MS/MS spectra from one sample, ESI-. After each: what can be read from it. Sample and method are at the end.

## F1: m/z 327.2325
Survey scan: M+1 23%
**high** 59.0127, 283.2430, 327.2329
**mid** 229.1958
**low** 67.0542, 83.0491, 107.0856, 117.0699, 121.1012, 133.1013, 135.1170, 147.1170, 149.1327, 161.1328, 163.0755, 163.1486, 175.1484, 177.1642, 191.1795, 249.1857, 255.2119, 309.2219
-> Lipid FA 22:6 (C22H32O2, [M-H]-), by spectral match. Double-bond position and branching are not determined. RT 0.5 min. Collision energy 30.

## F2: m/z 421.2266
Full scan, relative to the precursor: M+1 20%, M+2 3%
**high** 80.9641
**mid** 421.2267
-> Ion C20H37O7S-, likely [M-H]- of C20H38O7S; structure open. RT 0.4 min. Collision energy 30.
Structure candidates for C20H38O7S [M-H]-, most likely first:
Docusate, CCCCC(CC)COC(=O)CC(C(=O)OCC(CC)CCCC)S(=O)(=O)O (0.44)
1,4-dioctoxy-1,4-dioxobutane-2-sulfonic acid, CCCCCCCCOC(=O)CC(C(=O)OCCCCCCCC)S(=O)(=O)O (0.13)
1,4-di(octan-3-yloxy)-1,4-dioxobutane-2-sulfonic acid, CCCCCC(CC)OC(=O)CC(C(=O)OC(CC)CCCCC)S(=O)(=O)O (0.04)
1,4-di(octan-2-yloxy)-1,4-dioxobutane-2-sulfonic acid, CCCCCCC(C)OC(=O)CC(C(=O)OC(C)CCCCCC)S(=O)(=O)O (0.03)
not listed (0.36)

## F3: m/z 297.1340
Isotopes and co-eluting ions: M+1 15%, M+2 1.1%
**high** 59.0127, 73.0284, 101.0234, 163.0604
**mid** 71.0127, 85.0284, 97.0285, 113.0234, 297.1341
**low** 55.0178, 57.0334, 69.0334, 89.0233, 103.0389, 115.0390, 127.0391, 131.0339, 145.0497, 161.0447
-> Ion C15H21O6-, likely [M-H]- of C15H22O6; structure open. RT 0.6 min. Collision energy 30.

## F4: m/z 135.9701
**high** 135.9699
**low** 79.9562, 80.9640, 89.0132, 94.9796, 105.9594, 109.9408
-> Ion C2H2NO4S-, likely [M-H]- of C2H3NO4S; structure open. RT 0.1 min. Collision energy 30.
Structure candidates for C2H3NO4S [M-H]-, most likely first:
isocyanatomethanesulfonic acid, O=C=NCS(=O)(=O)O (0.19)
O=C1COS(=O)(=O)N1 (in silico) (0.05)
not listed (0.76)

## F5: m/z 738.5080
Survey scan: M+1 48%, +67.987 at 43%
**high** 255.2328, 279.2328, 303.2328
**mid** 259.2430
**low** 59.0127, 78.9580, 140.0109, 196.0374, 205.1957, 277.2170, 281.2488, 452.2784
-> Level 3: PE 36:4 | C41H74NO8P | [M-H]-. RT 0.7 min. Collision energy 30.

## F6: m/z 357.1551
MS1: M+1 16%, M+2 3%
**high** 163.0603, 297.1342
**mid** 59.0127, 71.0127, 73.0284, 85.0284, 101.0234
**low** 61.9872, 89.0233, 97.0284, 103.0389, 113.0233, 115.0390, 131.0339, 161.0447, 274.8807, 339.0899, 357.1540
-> Ion formula C17H25O8-; adduct and structure open. RT 0.9 min. Collision energy 30.

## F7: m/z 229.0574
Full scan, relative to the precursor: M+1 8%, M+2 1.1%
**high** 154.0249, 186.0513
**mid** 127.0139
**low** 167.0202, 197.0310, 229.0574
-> Ion C7H9N4O5-, likely [M-H]- of C7H10N4O5; structure open. RT 0.9 min. Collision energy 30.
Structure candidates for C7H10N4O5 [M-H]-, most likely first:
4,5-dimethoxy-7,9-dihydro-3H-purine-2,6,8-trione, COC12NC(=O)NC(=O)C1(OC)NC(=O)N2 (0.36)
(5-methoxy-1-methyl-2,4,6-trioxo-1,3-diazinan-5-yl)urea, COC1(NC(N)=O)C(=O)NC(=O)N(C)C1=O (0.04)
1-(5-methoxy-2,4,6-trioxo-1,3-diazinan-5-yl)-3-methylurea, CNC(=O)NC1(OC)C(=O)NC(=O)NC1=O (0.03)
not listed (0.57)

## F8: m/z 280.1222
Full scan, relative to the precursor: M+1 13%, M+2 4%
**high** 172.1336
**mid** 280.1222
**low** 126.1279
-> Ion formula C11H22NO5S-; adduct and structure open. RT 0.5 min. Collision energy 30.

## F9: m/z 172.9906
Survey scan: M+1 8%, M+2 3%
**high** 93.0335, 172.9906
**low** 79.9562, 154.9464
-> Phenylsulfate, O=S(=O)(O)Oc1ccccc1; C6H6O4S, [M-H]-. No standard was run. RT 0.6 min. Collision energy 30.
Structure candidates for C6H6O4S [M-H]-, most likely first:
Phenylsulfate, O=S(=O)(O)Oc1ccccc1 (0.91)
not listed (0.09)

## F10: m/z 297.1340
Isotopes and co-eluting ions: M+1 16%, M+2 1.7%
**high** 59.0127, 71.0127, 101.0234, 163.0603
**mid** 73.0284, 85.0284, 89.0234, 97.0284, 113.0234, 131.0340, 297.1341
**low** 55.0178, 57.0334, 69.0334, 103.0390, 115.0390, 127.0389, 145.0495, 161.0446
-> Ion formula C15H21O6-; adduct and structure open. RT 0.9 min. Collision energy 30.

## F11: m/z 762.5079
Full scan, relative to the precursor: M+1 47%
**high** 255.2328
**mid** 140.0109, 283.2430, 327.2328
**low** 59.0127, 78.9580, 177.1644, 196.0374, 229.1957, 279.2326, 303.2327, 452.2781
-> Head-group and chain ions give phosphatidylethanolamine: PE 16:0_22:6, C43H74NO8P, [M-H]-. RT 0.7 min. Collision energy 30.

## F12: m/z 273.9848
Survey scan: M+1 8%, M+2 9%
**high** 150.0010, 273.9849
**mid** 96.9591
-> Ion C9H8NO5S2-, likely [M-H]- of C9H9NO5S2; structure open. RT 0.5 min. Collision energy 30.
Structure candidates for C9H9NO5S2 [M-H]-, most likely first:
O=c1c2ccccc2sn1CCOS(=O)(=O)O (in silico) (0.08)
O=c1sc2ccccc2n1CCOS(=O)(=O)O (in silico) (0.04)
not listed (0.88)

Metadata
Source: Mus musculus
Instrument: Thermo Q Exactive HF-X Orbitrap
Study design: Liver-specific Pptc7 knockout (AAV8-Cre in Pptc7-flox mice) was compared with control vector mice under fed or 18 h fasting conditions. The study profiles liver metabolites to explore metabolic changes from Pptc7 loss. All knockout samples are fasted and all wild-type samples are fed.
Sample: genotype: hepatic Pptc7 knockout; extract: acetonitrile/methanol/water 4/4/2; material: Liver; treatment: fasting 18 h; method: HILIC negative mode
Dataset: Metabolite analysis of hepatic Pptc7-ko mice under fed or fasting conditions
